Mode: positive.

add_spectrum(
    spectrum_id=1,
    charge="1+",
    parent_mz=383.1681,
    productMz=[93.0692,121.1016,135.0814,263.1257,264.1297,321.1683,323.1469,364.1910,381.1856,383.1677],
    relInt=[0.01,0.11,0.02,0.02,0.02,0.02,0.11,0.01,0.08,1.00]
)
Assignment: C17H28NaO8+; most likely C17H28O8 as [M+Na]+. No structure assigned. Retention 283 s.
Annotated peaks: 383.1677 = precursor | 323.1469 = C15H24NaO6+ (C2H4O2 lost) | 321.1683 = C16H26NaO5+ (CH2O3 lost) | 121.1016 = C9H13+ | 93.0692 = C7H9+
Structure candidates for C17H28O8 [M+Na]+, most likely first: 4,6,8-triacetyloxynonan-2-yl acetate, CC(=O)OC(C)CC(CC(CC(C)OC(C)=O)OC(C)=O)OC(C)=O (0.30) | [5-acetyloxy-3,3-bis(2-acetyloxyethyl)pentyl] acetate, CC(=O)OCCC(CCOC(C)=O)(CCOC(C)=O)CCOC(C)=O (0.20) | [(2R,3R,4R,5S)-3,4,5-triacetyloxynonan-2-yl] acetate, CCCCC(OC(C)=O)C(OC(C)=O)C(OC(C)=O)C(C)OC(C)=O (0.07) | [(2S,3S,4R)-2,3,4-triacetyloxynonyl] acetate, CCCCCC(OC(C)=O)C(OC(C)=O)C(COC(C)=O)OC(C)=O (0.04) | none of these (0.39)

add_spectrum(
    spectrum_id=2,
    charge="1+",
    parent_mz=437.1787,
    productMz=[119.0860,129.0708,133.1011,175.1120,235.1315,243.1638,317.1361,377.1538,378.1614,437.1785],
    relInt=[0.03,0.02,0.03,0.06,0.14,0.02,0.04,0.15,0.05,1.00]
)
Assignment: C20H30NaO9+; most likely C20H30O9 as [M+Na]+. No structure assigned. Class: Carboxylic acids and derivatives. Retention 263 s.
Annotated peaks: 437.1785 = precursor | 377.1538 = C18H26NaO7+ (C2H4O2 lost) | 235.1315 = C14H19O3+ | 175.1120 = C12H15O+ | 119.0860 = C9H11+
Structure candidates for C20H30O9 [M+Na]+, most likely first: C=C(CCOC(C)=O)CC1CC(OC(C)=O)C(OC(C)=O)C(CCOC(C)=O)O1 (0.11) | CC(=O)OC(C)CC(CC(CC1CC2CC(CC(=O)O2)O1)OC(C)=O)OC(C)=O (in silico) (0.09) | CC(=O)OC(C)CC(CC(CC1CC(OC(C)=O)C=CO1)OC(C)=O)OC(C)=O (in silico) (0.05) | C=CC(CC(COC(C)=O)OC(C)=O)OC(C=C)CC(COC(C)=O)OC(C)=O (0.04) | none of these (0.71)

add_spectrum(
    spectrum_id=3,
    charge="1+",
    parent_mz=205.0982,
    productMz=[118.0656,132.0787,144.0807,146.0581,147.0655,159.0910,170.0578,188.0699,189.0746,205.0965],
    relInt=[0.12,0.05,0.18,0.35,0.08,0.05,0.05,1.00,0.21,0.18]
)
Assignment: Neutral formula C11H12N2O2 ([M+H]+); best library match Tryptophan, SMILES NC(Cc1c[nH]c2ccccc12)C(=O)O. The spectrum does not separate it from O=C(O)CNCc1c[nH]c2ccccc12. Retention 130 s.
Annotated peaks: 205.0965 = precursor | 188.0699 = C11H10NO2+ (NH3 lost) | 159.0910 = C10H11N2+ (CH2O2 lost) | 144.0807 = C10H10N+ (CH3NO2 lost) | 118.0656 = C8H8N+ (C3H5NO2 lost)

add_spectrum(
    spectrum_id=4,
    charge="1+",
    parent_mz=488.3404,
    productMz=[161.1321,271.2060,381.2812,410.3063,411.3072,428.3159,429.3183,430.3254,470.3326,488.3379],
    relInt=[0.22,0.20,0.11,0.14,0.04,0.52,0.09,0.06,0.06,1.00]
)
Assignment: C29H46NO5+; most likely C29H45NO5 as [M+H]+. No structure assigned. Retention 286 s.
Annotated peaks: 488.3379 = precursor | 428.3159 = C27H42NO3+ (C2H4O2 lost) | 410.3063 = C27H40NO2+ (C2H6O3 lost) | 271.2060 = C19H27O+ | 161.1321 = C12H17+

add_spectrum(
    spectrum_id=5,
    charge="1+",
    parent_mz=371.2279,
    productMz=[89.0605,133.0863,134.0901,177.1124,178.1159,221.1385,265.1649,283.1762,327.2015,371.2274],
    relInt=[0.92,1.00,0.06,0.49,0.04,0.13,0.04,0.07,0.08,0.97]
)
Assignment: Composition C16H35O9+; not identified further. Retention 162 s.
Annotated peaks: 371.2274 = precursor | 327.2015 = C14H31O8+ (C2H4O lost) | 283.1762 = C12H27O7+ (C4H8O2 lost) | 221.1385 = C10H21O5+ (C6H14O4 lost) | 89.0605 = C4H9O2+

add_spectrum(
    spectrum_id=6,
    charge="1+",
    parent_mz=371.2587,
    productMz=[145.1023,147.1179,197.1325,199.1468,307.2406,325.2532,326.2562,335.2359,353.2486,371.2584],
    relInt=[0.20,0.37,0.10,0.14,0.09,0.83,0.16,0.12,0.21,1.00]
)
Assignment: Composition C24H35O3+; not identified further. Class: Steroids and steroid derivatives. Possibly formed in the source. Retention 315 s.
Annotated peaks: 371.2584 = precursor | 353.2486 = C24H33O2+ (H2O lost) | 335.2359 = C24H31O+ (2 H2O lost) | 325.2532 = C23H33O+ (CH2O2 lost) | 307.2406 = C23H31+ (CH2O2 + H2O lost) | 199.1468 = C15H19+ (C9H16O3 lost) | 197.1325 = C15H17+ (C9H18O3 lost)

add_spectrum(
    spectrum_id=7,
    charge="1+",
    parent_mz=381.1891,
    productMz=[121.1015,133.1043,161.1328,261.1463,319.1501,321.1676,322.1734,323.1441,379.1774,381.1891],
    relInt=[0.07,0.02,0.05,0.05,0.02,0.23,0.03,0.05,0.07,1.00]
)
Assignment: C18H30NaO7+; most likely C18H30O7 as [M+Na]+. No structure assigned. Retention 286 s.
Annotated peaks: 381.1891 = precursor | 323.1441 = C15H24NaO6+ (C3H6O lost) | 321.1676 = C16H26NaO5+ (C2H4O2 lost) | 319.1501 = C16H24NaO5+ (C2H6O2 lost) | 161.1328 = C12H17+ | 121.1015 = C9H13+
Structure candidates for C18H30O7 [M+Na]+, most likely first: 2-[6-(2,4-diacetyloxybutyl)-3-methyloxan-2-yl]ethyl acetate, CC(=O)OCCC(CC1CCC(C)C(CCOC(C)=O)O1)OC(C)=O (0.18) | none of these (0.82)

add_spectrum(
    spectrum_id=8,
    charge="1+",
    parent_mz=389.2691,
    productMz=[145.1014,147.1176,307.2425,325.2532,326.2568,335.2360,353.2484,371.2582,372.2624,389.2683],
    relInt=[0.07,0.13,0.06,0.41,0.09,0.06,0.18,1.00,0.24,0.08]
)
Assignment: Composition C24H37O4+; not identified further. Retention 315 s.
Annotated peaks: 389.2683 = precursor | 371.2582 = C24H35O3+ (H2O lost) | 353.2484 = C24H33O2+ (2 H2O lost) | 335.2360 = C24H31O+ (3 H2O lost) | 325.2532 = C23H33O+ (CH2O2 + H2O lost) | 307.2425 = C23H31+ (CH6O4 lost) | 145.1014 = C11H13+

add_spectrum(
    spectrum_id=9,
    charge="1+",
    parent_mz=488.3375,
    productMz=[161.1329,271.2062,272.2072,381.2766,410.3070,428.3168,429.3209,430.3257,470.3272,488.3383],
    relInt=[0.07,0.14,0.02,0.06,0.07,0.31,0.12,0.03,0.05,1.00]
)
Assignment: C29H46NO5+; most likely C29H45NO5 as [M+H]+. No structure assigned. Retention 277 s.
Annotated peaks: 488.3383 = precursor | 470.3272 = C29H44NO4+ (H2O lost) | 428.3168 = C27H42NO3+ (C2H4O2 lost) | 410.3070 = C27H40NO2+ (C2H6O3 lost) | 381.2766 = C26H37O2+ (C3H9NO3 lost) | 271.2062 = C19H27O+ | 161.1329 = C12H17+

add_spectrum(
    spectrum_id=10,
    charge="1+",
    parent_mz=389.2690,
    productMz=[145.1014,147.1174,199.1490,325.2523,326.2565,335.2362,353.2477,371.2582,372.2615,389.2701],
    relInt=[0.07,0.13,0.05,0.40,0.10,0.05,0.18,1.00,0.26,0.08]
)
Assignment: Composition C24H37O4+; not identified further. Class: Steroids and steroid derivatives. Retention 314 s.
Annotated peaks: 389.2701 = precursor | 371.2582 = C24H35O3+ (H2O lost) | 353.2477 = C24H33O2+ (2 H2O lost) | 335.2362 = C24H31O+ (3 H2O lost) | 325.2523 = C23H33O+ (CH2O2 + H2O lost) | 199.1490 = C15H19+ (C9H18O4 lost) | 147.1174 = C11H15+ | 145.1014 = C11H13+

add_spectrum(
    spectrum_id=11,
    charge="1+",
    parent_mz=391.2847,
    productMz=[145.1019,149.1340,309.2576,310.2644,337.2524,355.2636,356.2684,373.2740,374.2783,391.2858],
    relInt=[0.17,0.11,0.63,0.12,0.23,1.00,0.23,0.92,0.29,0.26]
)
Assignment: C24H38O4, [M+H]+: 12-Ketolithocholic acid or an isomer (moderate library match). OC1CCC2(C)C(CCC3C2CC(=O)C2(C)C(C(C)CCC(=O)O)CCC32)C1. Retention 312 s.
Annotated peaks: 391.2858 = precursor | 373.2740 = C24H37O3+ (H2O lost) | 355.2636 = C24H35O2+ (2 H2O lost) | 337.2524 = C24H33O+ (3 H2O lost) | 310.2644 = C23H34+• | 309.2576 = C23H33+ (CH6O4 lost)

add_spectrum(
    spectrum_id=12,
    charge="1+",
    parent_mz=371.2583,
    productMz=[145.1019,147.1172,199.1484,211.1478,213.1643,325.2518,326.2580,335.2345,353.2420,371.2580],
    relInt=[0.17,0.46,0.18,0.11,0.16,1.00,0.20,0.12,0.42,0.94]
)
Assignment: Composition C24H35O3+; not identified further. Possibly formed in the source. Retention 314 s.
Annotated peaks: 371.2580 = precursor | 335.2345 = C24H31O+ (2 H2O lost) | 325.2518 = C23H33O+ (CH2O2 lost) | 213.1643 = C16H21+ (C8H14O3 lost) | 211.1478 = C16H19+ (C8H16O3 lost) | 199.1484 = C15H19+ (C9H16O3 lost) | 147.1172 = C11H15+ | 145.1019 = C11H13+

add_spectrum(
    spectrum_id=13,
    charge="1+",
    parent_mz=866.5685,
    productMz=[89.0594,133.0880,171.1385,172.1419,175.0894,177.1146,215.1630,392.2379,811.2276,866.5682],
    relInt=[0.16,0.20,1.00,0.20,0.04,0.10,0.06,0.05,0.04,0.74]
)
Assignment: Composition C40H84NO18+; not identified further. Retention 310 s.
Annotated peaks: 866.5682 = precursor | 392.2379 = C29H30N+ | 215.1630 = C12H23O3+ | 171.1385 = C10H19O2+ | 89.0594 = C4H9O2+

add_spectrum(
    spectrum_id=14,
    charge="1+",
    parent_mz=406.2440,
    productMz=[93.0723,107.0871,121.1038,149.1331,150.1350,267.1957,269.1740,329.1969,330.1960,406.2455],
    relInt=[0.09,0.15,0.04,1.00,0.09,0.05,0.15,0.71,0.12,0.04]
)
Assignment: C19H36NO8+; most likely C19H32O8 as [M+NH4]+. No structure assigned. Retention 321 s.
Annotated peaks: 406.2455 = precursor | 329.1969 = C17H29O6+ (C2H7NO2 lost) | 269.1740 = C15H25O4+ (C4H11NO4 lost) | 267.1957 = C16H27O3+ (C3H9NO5 lost) | 149.1331 = C11H17+

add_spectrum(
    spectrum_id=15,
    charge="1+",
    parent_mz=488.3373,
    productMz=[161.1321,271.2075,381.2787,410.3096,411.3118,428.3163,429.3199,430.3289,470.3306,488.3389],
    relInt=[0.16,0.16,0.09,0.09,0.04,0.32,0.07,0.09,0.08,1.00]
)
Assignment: C29H46NO5+; most likely C29H45NO5 as [M+H]+. No structure assigned. Retention 276 s.
Annotated peaks: 488.3389 = precursor | 430.3289 = C27H44NO3+ (C2H2O2 lost) | 428.3163 = C27H42NO3+ (C2H4O2 lost) | 381.2787 = C26H37O2+ (C3H9NO3 lost) | 161.1321 = C12H17+

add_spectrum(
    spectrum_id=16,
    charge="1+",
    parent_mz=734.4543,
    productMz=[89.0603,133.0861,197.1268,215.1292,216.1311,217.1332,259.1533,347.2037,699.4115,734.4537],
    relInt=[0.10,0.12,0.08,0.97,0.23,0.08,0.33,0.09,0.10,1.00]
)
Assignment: Composition C33H68NO16+; not identified further. Retention 248 s.
Annotated peaks: 734.4537 = precursor | 699.4115 = C33H63O15+ (H2O + NH3 lost) | 347.2037 = C17H31O7+ | 259.1533 = C13H23O5+ | 215.1292 = C14H17NO+• | 89.0603 = C4H9O2+

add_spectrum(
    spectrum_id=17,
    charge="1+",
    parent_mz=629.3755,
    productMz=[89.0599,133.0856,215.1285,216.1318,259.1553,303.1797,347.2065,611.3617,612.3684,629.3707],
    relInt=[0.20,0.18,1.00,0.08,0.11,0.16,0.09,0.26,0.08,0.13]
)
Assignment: C29H57O14+; most likely C29H56O14 as [M+H]+. No structure assigned. Retention 244 s.
Annotated peaks: 629.3707 = precursor | 611.3617 = C29H55O13+ (H2O lost) | 347.2065 = C17H31O7+ | 303.1797 = C15H27O6+ | 215.1285 = C11H19O4+ | 89.0599 = C4H9O2+
Structure candidates for C29H56O14 [M+H]+, most likely first: O=C(O)CCCCCCCC(=O)OCCOCCOCCOCCOCCOCCOCCOCCOCCOCCO (in silico) (0.20) | none of these (0.80)

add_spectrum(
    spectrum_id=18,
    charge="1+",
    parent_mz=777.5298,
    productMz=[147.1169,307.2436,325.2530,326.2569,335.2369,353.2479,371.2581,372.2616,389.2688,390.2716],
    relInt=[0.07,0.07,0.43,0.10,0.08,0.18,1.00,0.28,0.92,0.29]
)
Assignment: Composition C48H73O8+; not identified further. Class: Steroids and steroid derivatives. Retention 315 s.
Annotated peaks: 389.2688 = C24H37O4+ | 371.2581 = C24H35O3+ | 353.2479 = C24H33O2+ | 335.2369 = C24H31O+ | 325.2530 = C23H33O+ | 147.1169 = C11H15+

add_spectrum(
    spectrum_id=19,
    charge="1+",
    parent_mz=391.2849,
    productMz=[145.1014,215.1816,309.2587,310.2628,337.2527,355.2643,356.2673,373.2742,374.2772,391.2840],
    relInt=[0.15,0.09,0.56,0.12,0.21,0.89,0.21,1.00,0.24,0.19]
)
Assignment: [M+H]+ of 12-Ketolithocholic acid (C24H38O4); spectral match. CC(CCC(=O)O)C1CCC2C3CCC4CC(O)CCC4(C)C3CC(=O)C12C. Retention 311 s.
Annotated peaks: 391.2840 = precursor | 373.2742 = C24H37O3+ (H2O lost) | 355.2643 = C24H35O2+ (2 H2O lost) | 337.2527 = C24H33O+ (3 H2O lost) | 309.2587 = C23H33+ (CH6O4 lost) | 145.1014 = C11H13+

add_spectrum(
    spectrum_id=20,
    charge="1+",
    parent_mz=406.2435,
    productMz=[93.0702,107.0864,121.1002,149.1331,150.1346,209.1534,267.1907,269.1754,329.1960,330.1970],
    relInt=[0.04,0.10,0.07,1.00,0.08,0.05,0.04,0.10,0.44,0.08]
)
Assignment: C19H36NO8+; most likely C19H32O8 as [M+NH4]+. No structure assigned. Class: Carboxylic acids and derivatives. Retention 320 s.
Annotated peaks: 329.1960 = C17H29O6+ (C2H7NO2 lost) | 269.1754 = C15H25O4+ (C4H11NO4 lost) | 209.1534 = C13H21O2+ (C6H15NO6 lost) | 149.1331 = C11H17+ | 121.1002 = C9H13+ | 93.0702 = C7H9+

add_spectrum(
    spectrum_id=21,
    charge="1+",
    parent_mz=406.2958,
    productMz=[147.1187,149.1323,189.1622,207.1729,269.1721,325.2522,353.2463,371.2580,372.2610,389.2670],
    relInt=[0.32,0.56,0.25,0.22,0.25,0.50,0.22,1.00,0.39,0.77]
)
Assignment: C24H40NO4+; most likely C24H36O4 as [M+NH4]+. No structure assigned. Retention 317 s.
Annotated peaks: 389.2670 = C24H37O4+ (NH3 lost) | 371.2580 = C24H35O3+ (H2O + NH3 lost) | 353.2463 = C24H33O2+ (2 H2O + NH3 lost) | 325.2522 = C23H33O+ (CH7NO3 lost) | 207.1729 = C14H23O+ (C10H17NO3 lost) | 189.1622 = C14H21+ | 149.1323 = C11H17+
Structure candidates for C24H36O4 [M+NH4]+, most likely first: 3,12-Diketocholanic acid, CC(CCC(=O)O)C1CCC2C3CCC4CC(=O)CCC4(C)C3CC(=O)C12C (0.40) | 3,7-Diketocholanic acid, CC(CCC(=O)O)C1CCC2C3C(=O)CC4CC(=O)CCC4(C)C3CCC12C (0.03) | none of these (0.57)

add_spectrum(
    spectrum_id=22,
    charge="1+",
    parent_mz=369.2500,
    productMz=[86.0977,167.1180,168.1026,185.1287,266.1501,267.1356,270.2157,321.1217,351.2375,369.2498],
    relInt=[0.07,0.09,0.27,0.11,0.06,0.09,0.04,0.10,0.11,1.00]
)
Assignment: Composition C18H33N4O4+; not identified further. Retention 146 s.
Annotated peaks: 369.2498 = precursor | 351.2375 = C18H31N4O3+ (H2O lost) | 270.2157 = C14H28N3O2+ (C4H5NO2 lost) | 266.1501 = C13H20N3O3+ (C5H13NO lost) | 185.1287 = C9H17N2O2+ (C9H16N2O2 lost) | 168.1026 = C9H14NO2+ | 167.1180 = C9H15N2O+

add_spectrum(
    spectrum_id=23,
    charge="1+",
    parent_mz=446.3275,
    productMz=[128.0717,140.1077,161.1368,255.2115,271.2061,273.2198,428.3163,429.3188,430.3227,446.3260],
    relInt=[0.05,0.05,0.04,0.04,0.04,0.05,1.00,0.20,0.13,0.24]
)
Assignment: Composition C27H44NO4+; not identified further. Retention 250 s.
Annotated peaks: 446.3260 = precursor | 428.3163 = C27H42NO3+ (H2O lost) | 273.2198 = C19H29O+ (C8H15NO3 lost) | 140.1077 = C8H14NO+

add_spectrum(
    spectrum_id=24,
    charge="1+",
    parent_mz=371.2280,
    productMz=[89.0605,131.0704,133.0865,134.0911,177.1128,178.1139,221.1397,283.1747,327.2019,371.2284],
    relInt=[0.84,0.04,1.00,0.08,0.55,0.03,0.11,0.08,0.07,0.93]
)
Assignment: Composition C16H35O9+; not identified further. Retention 163 s.
Annotated peaks: 371.2284 = precursor | 327.2019 = C14H31O8+ (C2H4O lost) | 283.1747 = C12H27O7+ (C4H8O2 lost) | 131.0704 = C6H11O3+ | 89.0605 = C4H9O2+

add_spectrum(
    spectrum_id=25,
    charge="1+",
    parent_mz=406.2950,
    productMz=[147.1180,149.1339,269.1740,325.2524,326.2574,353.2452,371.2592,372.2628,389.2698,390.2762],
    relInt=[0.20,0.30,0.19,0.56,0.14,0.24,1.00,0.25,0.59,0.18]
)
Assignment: C24H40NO4+; most likely C24H36O4 as [M+NH4]+. No structure assigned. Class: Steroids and steroid derivatives. Retention 316 s.
Annotated peaks: 390.2762 = C24H38O4+• | 389.2698 = C24H37O4+ (NH3 lost) | 371.2592 = C24H35O3+ (H2O + NH3 lost) | 353.2452 = C24H33O2+ (2 H2O + NH3 lost) | 325.2524 = C23H33O+ (CH7NO3 lost) | 269.1740 = C15H25O4+ (C9H15N lost)
Structure candidates for C24H36O4 [M+NH4]+, most likely first: 3,12-Diketocholanic acid, CC(CCC(=O)O)C1CCC2C3CCC4CC(=O)CCC4(C)C3CC(=O)C12C (0.40) | 3,7-Diketocholanic acid, CC(CCC(=O)O)C1CCC2C3C(=O)CC4CC(=O)CCC4(C)C3CCC12C (0.03) | none of these (0.57)

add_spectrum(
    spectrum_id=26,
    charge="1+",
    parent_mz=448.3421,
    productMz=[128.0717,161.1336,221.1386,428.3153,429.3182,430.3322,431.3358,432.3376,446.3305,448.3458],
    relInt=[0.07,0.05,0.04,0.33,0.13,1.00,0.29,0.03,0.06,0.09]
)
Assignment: Composition C27H46NO4+; not identified further. Retention 245 s.
Annotated peaks: 448.3458 = precursor | 430.3322 = C27H44NO3+ (H2O lost)

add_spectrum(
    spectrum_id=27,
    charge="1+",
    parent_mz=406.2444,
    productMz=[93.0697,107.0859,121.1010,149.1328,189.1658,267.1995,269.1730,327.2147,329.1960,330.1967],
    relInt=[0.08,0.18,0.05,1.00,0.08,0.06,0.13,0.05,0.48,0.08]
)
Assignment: C19H36NO8+; most likely C19H32O8 as [M+NH4]+. No structure assigned. Retention 319 s.
Annotated peaks: 329.1960 = C17H29O6+ (C2H7NO2 lost) | 327.2147 = C18H31O5+ (CH5NO3 lost) | 269.1730 = C15H25O4+ (C4H11NO4 lost) | 149.1328 = C11H17+ | 121.1010 = C9H13+ | 107.0859 = C8H11+ | 93.0697 = C7H9+

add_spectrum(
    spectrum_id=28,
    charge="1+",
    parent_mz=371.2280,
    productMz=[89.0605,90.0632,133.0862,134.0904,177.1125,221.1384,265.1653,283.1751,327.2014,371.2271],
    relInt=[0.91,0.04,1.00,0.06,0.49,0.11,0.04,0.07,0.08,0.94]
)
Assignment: Composition C16H35O9+; not identified further. Retention 161 s.
Annotated peaks: 371.2271 = precursor | 327.2014 = C14H31O8+ (C2H4O lost) | 283.1751 = C12H27O7+ (C4H8O2 lost) | 221.1384 = C10H21O5+ (C6H14O4 lost) | 89.0605 = C4H9O2+

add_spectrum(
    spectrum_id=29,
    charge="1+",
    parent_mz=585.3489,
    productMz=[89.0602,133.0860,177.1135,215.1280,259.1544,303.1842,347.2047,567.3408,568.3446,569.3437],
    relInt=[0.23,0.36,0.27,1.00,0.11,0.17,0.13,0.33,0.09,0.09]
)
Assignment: C27H53O13+; most likely C27H52O13 as [M+H]+. No structure assigned. Retention 242 s.
Annotated peaks: 347.2047 = C17H31O7+ | 259.1544 = C13H23O5+ | 215.1280 = C11H19O4+ | 89.0602 = C4H9O2+
Structure candidates for C27H52O13 [M+H]+, most likely first: O=C(O)CCCCCCCC(=O)OCCOCCOCCOCCOCCOCCOCCOCCOCCO (in silico) (0.17) | O=C(CCCCCCCC(=O)OCCOCCOCCOCCOCCO)OCCOCCOCCOCCO (in silico) (0.04) | none of these (0.79)

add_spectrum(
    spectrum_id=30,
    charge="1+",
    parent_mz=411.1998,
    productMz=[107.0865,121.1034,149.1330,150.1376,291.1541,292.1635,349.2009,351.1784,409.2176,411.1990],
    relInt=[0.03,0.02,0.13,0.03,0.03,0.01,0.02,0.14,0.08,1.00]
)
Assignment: C19H32NaO8+; most likely C19H32O8 as [M+Na]+. No structure assigned. Retention 320 s.
Annotated peaks: 411.1990 = precursor | 149.1330 = C11H17+

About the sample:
Source: Homo sapiens
Instrument: maXis
Study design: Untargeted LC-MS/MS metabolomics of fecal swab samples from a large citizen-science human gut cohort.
Clinical group: unhealthy (not otherwise specified)
Material: feces
Extract: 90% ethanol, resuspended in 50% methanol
Title: AmericanGut3K dataset
MassIVE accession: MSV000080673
